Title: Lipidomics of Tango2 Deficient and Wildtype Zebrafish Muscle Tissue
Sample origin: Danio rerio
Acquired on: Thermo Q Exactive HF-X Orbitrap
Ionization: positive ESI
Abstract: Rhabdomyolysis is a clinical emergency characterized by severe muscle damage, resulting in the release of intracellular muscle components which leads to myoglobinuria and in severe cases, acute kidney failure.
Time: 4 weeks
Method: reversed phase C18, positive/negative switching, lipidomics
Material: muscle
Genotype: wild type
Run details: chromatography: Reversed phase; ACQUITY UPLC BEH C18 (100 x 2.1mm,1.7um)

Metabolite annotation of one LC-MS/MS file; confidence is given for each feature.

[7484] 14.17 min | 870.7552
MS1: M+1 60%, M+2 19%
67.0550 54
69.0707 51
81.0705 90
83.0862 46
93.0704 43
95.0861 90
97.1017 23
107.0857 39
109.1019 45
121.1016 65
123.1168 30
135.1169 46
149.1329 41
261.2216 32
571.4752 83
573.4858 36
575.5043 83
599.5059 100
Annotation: triacylglycerol; TG 52:5; C55H96O6; [M+NH4]+.
Fragment ions: m/z 67.0550 C5H7+; m/z 69.0707 C5H9+; m/z 81.0705 C6H9+; m/z 83.0862 C6H11+; m/z 93.0704 C7H9+; m/z 95.0861 C7H11+; m/z 97.1017 C7H13+; m/z 107.0857 C8H11+; m/z 109.1019 C8H13+; m/z 121.1016 C9H13+; m/z 123.1168 C9H15+; m/z 135.1169 C10H15+; m/z 149.1329 C11H17+; m/z 261.2216 C18H29O+; m/z 571.4752 C37H63O4+; m/z 575.5043 C37H67O4+; m/z 599.5059 C39H67O4+

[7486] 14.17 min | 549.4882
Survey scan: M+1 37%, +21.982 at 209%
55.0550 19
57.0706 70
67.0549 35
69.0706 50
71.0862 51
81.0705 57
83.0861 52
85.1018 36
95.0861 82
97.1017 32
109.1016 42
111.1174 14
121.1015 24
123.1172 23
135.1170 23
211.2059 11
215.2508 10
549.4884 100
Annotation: Composition C35H65O4+; not identified further.
Fragment ions: m/z 55.0550 C4H7+; m/z 57.0706 C4H9+; m/z 67.0549 C5H7+; m/z 69.0706 C5H9+; m/z 71.0862 C5H11+; m/z 81.0705 C6H9+; m/z 83.0861 C6H11+; m/z 85.1018 C6H13+; m/z 95.0861 C7H11+; m/z 97.1017 C7H13+; m/z 109.1016 C8H13+; m/z 111.1174 C8H15+; m/z 121.1015 C9H13+; m/z 123.1172 C9H15+; m/z 135.1170 C10H15+; m/z 211.2059 C14H27O+; m/z 549.4884 C35H65O4+ precursor

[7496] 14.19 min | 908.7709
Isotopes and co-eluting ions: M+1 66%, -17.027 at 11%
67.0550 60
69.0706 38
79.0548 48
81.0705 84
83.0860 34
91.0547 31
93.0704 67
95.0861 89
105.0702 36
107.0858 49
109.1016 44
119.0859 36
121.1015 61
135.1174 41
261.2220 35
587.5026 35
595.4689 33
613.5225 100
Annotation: Lipid: TG 55:7 (C58H98O6, [M+NH4]+).
Fragment ions: m/z 67.0550 C5H7+; m/z 69.0706 C5H9+; m/z 79.0548 C6H7+; m/z 81.0705 C6H9+; m/z 83.0860 C6H11+; m/z 91.0547 C7H7+; m/z 93.0704 C7H9+; m/z 95.0861 C7H11+; m/z 105.0702 C8H9+; m/z 107.0858 C8H11+; m/z 109.1016 C8H13+; m/z 119.0859 C9H11+; m/z 121.1015 C9H13+; m/z 135.1174 C10H15+; m/z 261.2220 C18H29O+; m/z 613.5225 C40H69O4+

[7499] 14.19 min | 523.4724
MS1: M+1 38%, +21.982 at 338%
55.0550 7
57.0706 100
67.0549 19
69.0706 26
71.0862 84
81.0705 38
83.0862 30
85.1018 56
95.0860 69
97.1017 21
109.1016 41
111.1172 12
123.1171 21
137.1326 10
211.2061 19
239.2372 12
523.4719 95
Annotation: Composition C33H63O4+; not identified further.
Fragment ions: m/z 55.0550 C4H7+; m/z 57.0706 C4H9+; m/z 67.0549 C5H7+; m/z 69.0706 C5H9+; m/z 71.0862 C5H11+; m/z 81.0705 C6H9+; m/z 83.0862 C6H11+; m/z 85.1018 C6H13+; m/z 95.0860 C7H11+; m/z 97.1017 C7H13+; m/z 109.1016 C8H13+; m/z 111.1172 C8H15+; m/z 123.1171 C9H15+; m/z 137.1326 C10H17+; m/z 211.2061 C14H27O+; m/z 239.2372 C16H31O+; m/z 523.4719 C33H63O4+ precursor

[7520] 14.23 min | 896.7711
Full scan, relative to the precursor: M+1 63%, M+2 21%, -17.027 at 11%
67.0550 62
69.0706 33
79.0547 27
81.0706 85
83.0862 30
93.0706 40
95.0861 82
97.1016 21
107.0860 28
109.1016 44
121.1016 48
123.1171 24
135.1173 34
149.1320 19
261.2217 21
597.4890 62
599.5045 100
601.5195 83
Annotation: triacylglycerol; TG 54:6; C57H98O6; [M+NH4]+.
Fragment ions: m/z 67.0550 C5H7+; m/z 69.0706 C5H9+; m/z 79.0547 C6H7+; m/z 81.0706 C6H9+; m/z 83.0862 C6H11+; m/z 93.0706 C7H9+; m/z 95.0861 C7H11+; m/z 97.1016 C7H13+; m/z 107.0860 C8H11+; m/z 109.1016 C8H13+; m/z 121.1016 C9H13+; m/z 123.1171 C9H15+; m/z 135.1173 C10H15+; m/z 261.2217 C18H29O+; m/z 597.4890 C39H65O4+; m/z 599.5045 C39H67O4+; m/z 601.5195 C39H69O4+

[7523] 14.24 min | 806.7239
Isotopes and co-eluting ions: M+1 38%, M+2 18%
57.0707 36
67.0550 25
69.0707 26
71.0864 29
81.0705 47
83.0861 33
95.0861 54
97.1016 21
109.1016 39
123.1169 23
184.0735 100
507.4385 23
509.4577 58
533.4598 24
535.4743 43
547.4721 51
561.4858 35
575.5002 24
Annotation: triacylglycerol; TG 47:2; C50H92O6; [M+NH4]+. Only the total of carbons and double bonds is known.
Fragment ions: m/z 57.0707 C4H9+; m/z 67.0550 C5H7+; m/z 69.0707 C5H9+; m/z 71.0864 C5H11+; m/z 81.0705 C6H9+; m/z 83.0861 C6H11+; m/z 95.0861 C7H11+; m/z 97.1016 C7H13+; m/z 109.1016 C8H13+; m/z 123.1169 C9H15+; m/z 509.4577 C32H61O4+; m/z 533.4598 C34H61O4+; m/z 535.4743 C34H63O4+

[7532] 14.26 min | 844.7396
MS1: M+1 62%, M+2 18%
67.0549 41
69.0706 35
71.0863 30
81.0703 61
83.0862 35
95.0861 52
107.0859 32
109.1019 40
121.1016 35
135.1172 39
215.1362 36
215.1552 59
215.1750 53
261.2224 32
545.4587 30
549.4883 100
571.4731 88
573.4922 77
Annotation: Level 3: TG 50:4 | C53H94O6 | [M+NH4]+.
Fragment ions: m/z 67.0549 C5H7+; m/z 69.0706 C5H9+; m/z 71.0863 C5H11+; m/z 81.0703 C6H9+; m/z 83.0862 C6H11+; m/z 95.0861 C7H11+; m/z 107.0859 C8H11+; m/z 109.1019 C8H13+; m/z 121.1016 C9H13+; m/z 135.1172 C10H15+; m/z 261.2224 C18H29O+; m/z 545.4587 C35H61O4+; m/z 549.4883 C35H65O4+; m/z 571.4731 C37H63O4+; m/z 573.4922 C37H65O4+

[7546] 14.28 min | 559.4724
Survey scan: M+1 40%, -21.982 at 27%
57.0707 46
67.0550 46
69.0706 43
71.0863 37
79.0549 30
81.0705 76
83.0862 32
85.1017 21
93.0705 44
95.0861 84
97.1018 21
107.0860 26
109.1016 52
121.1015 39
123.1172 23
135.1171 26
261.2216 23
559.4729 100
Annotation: Composition C34H64NaO4+; not identified further. This ion alone may not settle the call.
Fragment ions: m/z 57.0707 C4H9+; m/z 67.0550 C5H7+; m/z 69.0706 C5H9+; m/z 71.0863 C5H11+; m/z 79.0549 C6H7+; m/z 81.0705 C6H9+; m/z 83.0862 C6H11+; m/z 85.1017 C6H13+; m/z 93.0705 C7H9+; m/z 95.0861 C7H11+; m/z 97.1018 C7H13+; m/z 107.0860 C8H11+; m/z 109.1016 C8H13+; m/z 121.1015 C9H13+; m/z 123.1172 C9H15+; m/z 135.1171 C10H15+; m/z 261.2216 C18H29O+; m/z 559.4729 C34H64NaO4+ precursor

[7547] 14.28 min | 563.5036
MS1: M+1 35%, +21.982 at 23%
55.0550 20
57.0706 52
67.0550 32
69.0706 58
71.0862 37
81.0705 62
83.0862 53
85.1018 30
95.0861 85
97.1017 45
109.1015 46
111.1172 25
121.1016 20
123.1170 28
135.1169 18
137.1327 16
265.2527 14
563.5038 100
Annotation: Composition C36H67O4+; not identified further.
Fragment ions: m/z 55.0550 C4H7+; m/z 57.0706 C4H9+; m/z 67.0550 C5H7+; m/z 69.0706 C5H9+; m/z 71.0862 C5H11+; m/z 81.0705 C6H9+; m/z 83.0862 C6H11+; m/z 85.1018 C6H13+; m/z 95.0861 C7H11+; m/z 97.1017 C7H13+; m/z 109.1015 C8H13+; m/z 111.1172 C8H15+; m/z 121.1016 C9H13+; m/z 123.1170 C9H15+; m/z 135.1169 C10H15+; m/z 137.1327 C10H17+; m/z 563.5038 C36H67O4+ precursor

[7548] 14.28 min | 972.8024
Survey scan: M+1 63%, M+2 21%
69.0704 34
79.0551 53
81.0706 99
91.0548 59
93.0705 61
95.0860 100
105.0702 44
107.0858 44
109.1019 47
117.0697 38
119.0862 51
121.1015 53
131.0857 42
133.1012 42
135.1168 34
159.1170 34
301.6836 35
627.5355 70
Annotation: Best ion formula, uncertain: C63H106NO6+.
Fragment ions: m/z 69.0704 C5H9+; m/z 79.0551 C6H7+; m/z 81.0706 C6H9+; m/z 91.0548 C7H7+; m/z 93.0705 C7H9+; m/z 95.0860 C7H11+; m/z 105.0702 C8H9+; m/z 107.0858 C8H11+; m/z 109.1019 C8H13+; m/z 117.0697 C9H9+; m/z 119.0862 C9H11+; m/z 121.1015 C9H13+; m/z 131.0857 C10H11+; m/z 133.1012 C10H13+; m/z 135.1168 C10H15+; m/z 159.1170 C12H15+; m/z 627.5355 C41H71O4+

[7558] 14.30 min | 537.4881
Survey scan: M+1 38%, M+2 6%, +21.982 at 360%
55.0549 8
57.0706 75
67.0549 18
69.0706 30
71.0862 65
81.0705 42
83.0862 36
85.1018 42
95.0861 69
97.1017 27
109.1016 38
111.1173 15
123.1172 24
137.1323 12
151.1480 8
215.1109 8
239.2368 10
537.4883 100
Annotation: Composition C34H65O4+; not identified further.
Fragment ions: m/z 55.0549 C4H7+; m/z 57.0706 C4H9+; m/z 67.0549 C5H7+; m/z 69.0706 C5H9+; m/z 71.0862 C5H11+; m/z 81.0705 C6H9+; m/z 83.0862 C6H11+; m/z 85.1018 C6H13+; m/z 95.0861 C7H11+; m/z 97.1017 C7H13+; m/z 109.1016 C8H13+; m/z 111.1173 C8H15+; m/z 123.1172 C9H15+; m/z 137.1323 C10H17+; m/z 151.1480 C11H19+; m/z 537.4883 C34H65O4+ precursor

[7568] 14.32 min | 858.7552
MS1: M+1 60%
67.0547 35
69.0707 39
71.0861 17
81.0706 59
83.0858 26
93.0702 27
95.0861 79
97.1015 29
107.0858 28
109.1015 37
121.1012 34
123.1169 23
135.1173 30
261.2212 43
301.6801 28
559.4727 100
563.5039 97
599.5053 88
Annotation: triacylglycerol; TG 51:4; C54H96O6; [M+NH4]+.
Fragment ions: m/z 67.0547 C5H7+; m/z 69.0707 C5H9+; m/z 71.0861 C5H11+; m/z 81.0706 C6H9+; m/z 83.0858 C6H11+; m/z 93.0702 C7H9+; m/z 95.0861 C7H11+; m/z 97.1015 C7H13+; m/z 107.0858 C8H11+; m/z 109.1015 C8H13+; m/z 121.1012 C9H13+; m/z 123.1169 C9H15+; m/z 135.1173 C10H15+; m/z 559.4727 C36H63O4+; m/z 563.5039 C36H67O4+; m/z 599.5053 C39H67O4+

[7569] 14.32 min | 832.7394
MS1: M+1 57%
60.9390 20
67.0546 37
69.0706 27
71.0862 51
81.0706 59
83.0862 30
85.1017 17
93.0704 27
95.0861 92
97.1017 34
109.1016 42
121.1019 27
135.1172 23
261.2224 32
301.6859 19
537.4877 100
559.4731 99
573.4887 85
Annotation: Level 3: TG 49:3 | C52H94O6 | [M+NH4]+.
Fragment ions: m/z 67.0546 C5H7+; m/z 69.0706 C5H9+; m/z 71.0862 C5H11+; m/z 81.0706 C6H9+; m/z 83.0862 C6H11+; m/z 85.1017 C6H13+; m/z 93.0704 C7H9+; m/z 95.0861 C7H11+; m/z 97.1017 C7H13+; m/z 109.1016 C8H13+; m/z 121.1019 C9H13+; m/z 135.1172 C10H15+; m/z 261.2224 C18H29O+; m/z 559.4731 C36H63O4+; m/z 573.4887 C37H65O4+

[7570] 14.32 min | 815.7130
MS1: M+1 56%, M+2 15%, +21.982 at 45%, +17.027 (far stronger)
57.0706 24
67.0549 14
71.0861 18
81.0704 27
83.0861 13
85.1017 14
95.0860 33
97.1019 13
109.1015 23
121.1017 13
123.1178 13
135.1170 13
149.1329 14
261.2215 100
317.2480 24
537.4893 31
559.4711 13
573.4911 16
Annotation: Best ion formula, uncertain: C52H95O6+.
Fragment ions: m/z 57.0706 C4H9+; m/z 67.0549 C5H7+; m/z 71.0861 C5H11+; m/z 81.0704 C6H9+; m/z 83.0861 C6H11+; m/z 85.1017 C6H13+; m/z 95.0860 C7H11+; m/z 97.1019 C7H13+; m/z 109.1015 C8H13+; m/z 121.1017 C9H13+; m/z 123.1178 C9H15+; m/z 135.1170 C10H15+; m/z 149.1329 C11H17+; m/z 261.2215 C18H29O+; m/z 317.2480 C21H33O2+; m/z 537.4893 C34H65O4+; m/z 573.4911 C37H65O4+

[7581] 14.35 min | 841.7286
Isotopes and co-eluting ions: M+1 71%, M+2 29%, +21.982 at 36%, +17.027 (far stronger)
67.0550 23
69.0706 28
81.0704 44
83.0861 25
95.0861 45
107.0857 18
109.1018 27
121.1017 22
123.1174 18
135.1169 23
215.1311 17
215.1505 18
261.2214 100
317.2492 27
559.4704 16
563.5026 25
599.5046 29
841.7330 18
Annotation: Best ion formula, uncertain: C54H97O6+.
Fragment ions: m/z 67.0550 C5H7+; m/z 69.0706 C5H9+; m/z 81.0704 C6H9+; m/z 83.0861 C6H11+; m/z 95.0861 C7H11+; m/z 107.0857 C8H11+; m/z 109.1018 C8H13+; m/z 121.1017 C9H13+; m/z 123.1174 C9H15+; m/z 135.1169 C10H15+; m/z 261.2214 C18H29O+; m/z 317.2492 C21H33O2+; m/z 599.5046 C39H67O4+; m/z 841.7330 C54H97O6+ precursor

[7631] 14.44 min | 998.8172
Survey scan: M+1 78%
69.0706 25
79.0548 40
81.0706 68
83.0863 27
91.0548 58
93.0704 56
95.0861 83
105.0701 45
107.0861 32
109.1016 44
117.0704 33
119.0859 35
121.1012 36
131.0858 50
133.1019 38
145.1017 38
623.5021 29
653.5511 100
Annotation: Lipid: TG 62:11 (C65H104O6, [M+NH4]+).
Fragment ions: m/z 69.0706 C5H9+; m/z 79.0548 C6H7+; m/z 81.0706 C6H9+; m/z 83.0863 C6H11+; m/z 91.0548 C7H7+; m/z 93.0704 C7H9+; m/z 95.0861 C7H11+; m/z 105.0701 C8H9+; m/z 107.0861 C8H11+; m/z 109.1016 C8H13+; m/z 117.0704 C9H9+; m/z 119.0859 C9H11+; m/z 121.1012 C9H13+; m/z 131.0858 C10H11+; m/z 133.1019 C10H13+; m/z 145.1017 C11H13+; m/z 653.5511 C43H73O4+

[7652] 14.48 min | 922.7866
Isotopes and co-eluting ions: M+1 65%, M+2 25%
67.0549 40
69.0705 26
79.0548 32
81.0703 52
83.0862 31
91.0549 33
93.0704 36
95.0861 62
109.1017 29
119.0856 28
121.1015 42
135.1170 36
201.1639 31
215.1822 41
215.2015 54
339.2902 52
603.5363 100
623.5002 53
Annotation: Likely formula C59H100O6 ([M+NH4]+, ion C59H104NO6+).
Fragment ions: m/z 67.0549 C5H7+; m/z 69.0705 C5H9+; m/z 79.0548 C6H7+; m/z 81.0703 C6H9+; m/z 83.0862 C6H11+; m/z 91.0549 C7H7+; m/z 93.0704 C7H9+; m/z 95.0861 C7H11+; m/z 109.1017 C8H13+; m/z 119.0856 C9H11+; m/z 121.1015 C9H13+; m/z 135.1170 C10H15+; m/z 201.1639 C15H21+; m/z 215.2015 C13H27O2+; m/z 339.2902 C21H39O3+; m/z 603.5363 C39H71O4+

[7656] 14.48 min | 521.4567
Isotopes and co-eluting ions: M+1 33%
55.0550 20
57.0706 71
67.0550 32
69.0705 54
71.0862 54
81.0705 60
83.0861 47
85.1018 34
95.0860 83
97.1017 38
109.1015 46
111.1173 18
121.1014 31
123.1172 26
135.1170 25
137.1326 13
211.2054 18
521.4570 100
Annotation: Composition C33H61O4+; not identified further.
Fragment ions: m/z 55.0550 C4H7+; m/z 57.0706 C4H9+; m/z 67.0550 C5H7+; m/z 69.0705 C5H9+; m/z 71.0862 C5H11+; m/z 81.0705 C6H9+; m/z 83.0861 C6H11+; m/z 85.1018 C6H13+; m/z 95.0860 C7H11+; m/z 97.1017 C7H13+; m/z 109.1015 C8H13+; m/z 111.1173 C8H15+; m/z 121.1014 C9H13+; m/z 123.1172 C9H15+; m/z 135.1170 C10H15+; m/z 137.1326 C10H17+; m/z 521.4570 C33H61O4+ precursor

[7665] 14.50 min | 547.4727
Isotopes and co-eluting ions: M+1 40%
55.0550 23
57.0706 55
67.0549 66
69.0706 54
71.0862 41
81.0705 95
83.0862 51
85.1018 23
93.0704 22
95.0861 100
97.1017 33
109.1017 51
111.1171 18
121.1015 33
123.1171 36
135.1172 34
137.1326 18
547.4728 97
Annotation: Composition C35H63O4+; not identified further.
Fragment ions: m/z 55.0550 C4H7+; m/z 57.0706 C4H9+; m/z 67.0549 C5H7+; m/z 69.0706 C5H9+; m/z 71.0862 C5H11+; m/z 81.0705 C6H9+; m/z 83.0862 C6H11+; m/z 85.1018 C6H13+; m/z 93.0704 C7H9+; m/z 95.0861 C7H11+; m/z 97.1017 C7H13+; m/z 109.1017 C8H13+; m/z 111.1171 C8H15+; m/z 121.1015 C9H13+; m/z 123.1171 C9H15+; m/z 135.1172 C10H15+; m/z 137.1326 C10H17+; m/z 547.4728 C35H63O4+ precursor

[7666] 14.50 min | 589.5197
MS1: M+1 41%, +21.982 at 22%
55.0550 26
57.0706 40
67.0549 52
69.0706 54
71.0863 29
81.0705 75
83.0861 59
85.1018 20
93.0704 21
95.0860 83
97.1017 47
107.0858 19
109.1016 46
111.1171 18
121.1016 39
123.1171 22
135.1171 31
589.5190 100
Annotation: Composition C38H69O4+; not identified further.
Fragment ions: m/z 55.0550 C4H7+; m/z 57.0706 C4H9+; m/z 67.0549 C5H7+; m/z 69.0706 C5H9+; m/z 71.0863 C5H11+; m/z 81.0705 C6H9+; m/z 83.0861 C6H11+; m/z 85.1018 C6H13+; m/z 93.0704 C7H9+; m/z 95.0860 C7H11+; m/z 97.1017 C7H13+; m/z 107.0858 C8H11+; m/z 109.1016 C8H13+; m/z 111.1171 C8H15+; m/z 121.1016 C9H13+; m/z 123.1171 C9H15+; m/z 135.1171 C10H15+; m/z 589.5190 C38H69O4+ precursor

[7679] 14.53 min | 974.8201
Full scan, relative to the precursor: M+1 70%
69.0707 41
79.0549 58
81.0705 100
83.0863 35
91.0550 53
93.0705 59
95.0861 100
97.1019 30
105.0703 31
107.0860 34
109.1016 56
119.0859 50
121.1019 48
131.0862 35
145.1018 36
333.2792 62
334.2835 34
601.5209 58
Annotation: Level 3: TG 60:9 | C63H104O6 | [M+NH4]+. Only the total of carbons and double bonds is known.
Fragment ions: m/z 69.0707 C5H9+; m/z 79.0549 C6H7+; m/z 81.0705 C6H9+; m/z 83.0863 C6H11+; m/z 91.0550 C7H7+; m/z 93.0705 C7H9+; m/z 95.0861 C7H11+; m/z 97.1019 C7H13+; m/z 105.0703 C8H9+; m/z 107.0860 C8H11+; m/z 109.1016 C8H13+; m/z 119.0859 C9H11+; m/z 121.1019 C9H13+; m/z 131.0862 C10H11+; m/z 145.1018 C11H13+; m/z 333.2792 C22H37O2+; m/z 601.5209 C39H69O4+

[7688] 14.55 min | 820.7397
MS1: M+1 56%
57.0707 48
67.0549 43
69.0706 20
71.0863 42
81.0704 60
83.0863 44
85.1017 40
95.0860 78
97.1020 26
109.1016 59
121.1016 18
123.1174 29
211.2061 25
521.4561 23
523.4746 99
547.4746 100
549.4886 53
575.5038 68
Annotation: triacylglycerol; TG 48:2; C51H94O6; [M+NH4]+.
Fragment ions: m/z 57.0707 C4H9+; m/z 67.0549 C5H7+; m/z 69.0706 C5H9+; m/z 71.0863 C5H11+; m/z 81.0704 C6H9+; m/z 83.0863 C6H11+; m/z 85.1017 C6H13+; m/z 95.0860 C7H11+; m/z 97.1020 C7H13+; m/z 109.1016 C8H13+; m/z 121.1016 C9H13+; m/z 123.1174 C9H15+; m/z 211.2061 C14H27O+; m/z 523.4746 C33H63O4+; m/z 547.4746 C35H63O4+; m/z 549.4886 C35H65O4+; m/z 575.5038 C37H67O4+

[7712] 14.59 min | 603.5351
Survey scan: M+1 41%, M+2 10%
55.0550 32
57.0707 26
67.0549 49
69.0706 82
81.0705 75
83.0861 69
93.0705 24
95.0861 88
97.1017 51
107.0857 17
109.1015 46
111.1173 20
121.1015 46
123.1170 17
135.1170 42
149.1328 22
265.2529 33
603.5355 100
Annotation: Composition C39H71O4+; not identified further.
Fragment ions: m/z 55.0550 C4H7+; m/z 57.0707 C4H9+; m/z 67.0549 C5H7+; m/z 69.0706 C5H9+; m/z 81.0705 C6H9+; m/z 83.0861 C6H11+; m/z 93.0705 C7H9+; m/z 95.0861 C7H11+; m/z 97.1017 C7H13+; m/z 107.0857 C8H11+; m/z 109.1015 C8H13+; m/z 111.1173 C8H15+; m/z 121.1015 C9H13+; m/z 123.1170 C9H15+; m/z 135.1170 C10H15+; m/z 149.1328 C11H17+; m/z 265.2529 C18H33O+; m/z 603.5355 C39H71O4+ precursor

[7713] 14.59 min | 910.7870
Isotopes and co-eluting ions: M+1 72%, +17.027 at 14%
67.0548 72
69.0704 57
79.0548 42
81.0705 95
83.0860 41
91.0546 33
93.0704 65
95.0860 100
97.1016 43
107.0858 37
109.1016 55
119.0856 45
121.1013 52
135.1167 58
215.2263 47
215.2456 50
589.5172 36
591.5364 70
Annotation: Composition C58H104NO6+; not identified further.
Fragment ions: m/z 67.0548 C5H7+; m/z 69.0704 C5H9+; m/z 79.0548 C6H7+; m/z 81.0705 C6H9+; m/z 83.0860 C6H11+; m/z 91.0546 C7H7+; m/z 93.0704 C7H9+; m/z 95.0860 C7H11+; m/z 97.1016 C7H13+; m/z 107.0858 C8H11+; m/z 109.1016 C8H13+; m/z 119.0856 C9H11+; m/z 121.1013 C9H13+; m/z 135.1167 C10H15+; m/z 591.5364 C38H71O4+

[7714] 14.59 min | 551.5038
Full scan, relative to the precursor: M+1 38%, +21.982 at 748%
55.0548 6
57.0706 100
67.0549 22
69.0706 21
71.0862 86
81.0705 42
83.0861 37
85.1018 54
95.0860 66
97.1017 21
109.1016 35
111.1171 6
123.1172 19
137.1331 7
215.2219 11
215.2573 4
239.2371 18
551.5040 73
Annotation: Composition C35H67O4+; not identified further.
Fragment ions: m/z 55.0548 C4H7+; m/z 57.0706 C4H9+; m/z 67.0549 C5H7+; m/z 69.0706 C5H9+; m/z 71.0862 C5H11+; m/z 81.0705 C6H9+; m/z 83.0861 C6H11+; m/z 85.1018 C6H13+; m/z 95.0860 C7H11+; m/z 97.1017 C7H13+; m/z 109.1016 C8H13+; m/z 111.1171 C8H15+; m/z 123.1172 C9H15+; m/z 137.1331 C10H17+; m/z 239.2371 C16H31O+; m/z 551.5040 C35H67O4+ precursor

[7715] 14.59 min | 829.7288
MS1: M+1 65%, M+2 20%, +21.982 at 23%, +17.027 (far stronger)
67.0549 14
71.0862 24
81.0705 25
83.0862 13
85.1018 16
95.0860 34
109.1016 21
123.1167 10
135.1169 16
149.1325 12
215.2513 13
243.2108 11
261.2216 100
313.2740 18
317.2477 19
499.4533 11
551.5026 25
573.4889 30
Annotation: Likely formula C53H96O6 ([M+H]+, ion C53H97O6+).
Fragment ions: m/z 67.0549 C5H7+; m/z 71.0862 C5H11+; m/z 81.0705 C6H9+; m/z 83.0862 C6H11+; m/z 85.1018 C6H13+; m/z 95.0860 C7H11+; m/z 109.1016 C8H13+; m/z 123.1167 C9H15+; m/z 135.1169 C10H15+; m/z 149.1325 C11H17+; m/z 243.2108 C18H27+; m/z 261.2216 C18H29O+; m/z 313.2740 C19H37O3+; m/z 317.2477 C21H33O2+; m/z 499.4533 C34H59O2+; m/z 573.4889 C37H65O4+

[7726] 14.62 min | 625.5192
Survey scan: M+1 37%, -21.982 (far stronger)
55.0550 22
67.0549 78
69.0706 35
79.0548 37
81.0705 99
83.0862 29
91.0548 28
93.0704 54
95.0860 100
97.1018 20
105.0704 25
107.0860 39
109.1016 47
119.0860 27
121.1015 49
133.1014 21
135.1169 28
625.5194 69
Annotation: Composition C39H70NaO4+; not identified further. This ion alone may not settle the call.
Fragment ions: m/z 55.0550 C4H7+; m/z 67.0549 C5H7+; m/z 69.0706 C5H9+; m/z 79.0548 C6H7+; m/z 81.0705 C6H9+; m/z 83.0862 C6H11+; m/z 91.0548 C7H7+; m/z 93.0704 C7H9+; m/z 95.0860 C7H11+; m/z 97.1018 C7H13+; m/z 105.0704 C8H9+; m/z 107.0860 C8H11+; m/z 109.1016 C8H13+; m/z 119.0860 C9H11+; m/z 121.1015 C9H13+; m/z 133.1014 C10H13+; m/z 135.1169 C10H15+; m/z 625.5194 C39H70NaO4+ precursor

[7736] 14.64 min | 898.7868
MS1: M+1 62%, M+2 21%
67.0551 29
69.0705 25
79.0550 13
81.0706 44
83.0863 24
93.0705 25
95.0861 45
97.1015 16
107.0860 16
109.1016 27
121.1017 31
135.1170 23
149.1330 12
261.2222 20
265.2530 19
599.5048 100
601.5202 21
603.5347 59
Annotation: Level 3: TG 54:5 | C57H100O6 | [M+NH4]+.
Fragment ions: m/z 67.0551 C5H7+; m/z 69.0705 C5H9+; m/z 79.0550 C6H7+; m/z 81.0706 C6H9+; m/z 83.0863 C6H11+; m/z 93.0705 C7H9+; m/z 95.0861 C7H11+; m/z 97.1015 C7H13+; m/z 107.0860 C8H11+; m/z 109.1016 C8H13+; m/z 121.1017 C9H13+; m/z 135.1170 C10H15+; m/z 149.1330 C11H17+; m/z 261.2222 C18H29O+; m/z 265.2530 C18H33O+; m/z 599.5048 C39H67O4+; m/z 601.5202 C39H69O4+

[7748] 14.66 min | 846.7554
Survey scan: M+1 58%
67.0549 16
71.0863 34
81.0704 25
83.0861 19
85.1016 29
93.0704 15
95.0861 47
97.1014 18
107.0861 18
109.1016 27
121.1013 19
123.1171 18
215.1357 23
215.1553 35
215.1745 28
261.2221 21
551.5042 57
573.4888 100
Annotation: triacylglycerol; TG 50:3; C53H96O6; [M+NH4]+.
Fragment ions: m/z 67.0549 C5H7+; m/z 71.0863 C5H11+; m/z 81.0704 C6H9+; m/z 83.0861 C6H11+; m/z 85.1016 C6H13+; m/z 93.0704 C7H9+; m/z 95.0861 C7H11+; m/z 97.1014 C7H13+; m/z 107.0861 C8H11+; m/z 109.1016 C8H13+; m/z 121.1013 C9H13+; m/z 123.1171 C9H15+; m/z 261.2221 C18H29O+; m/z 551.5042 C35H67O4+; m/z 573.4888 C37H65O4+
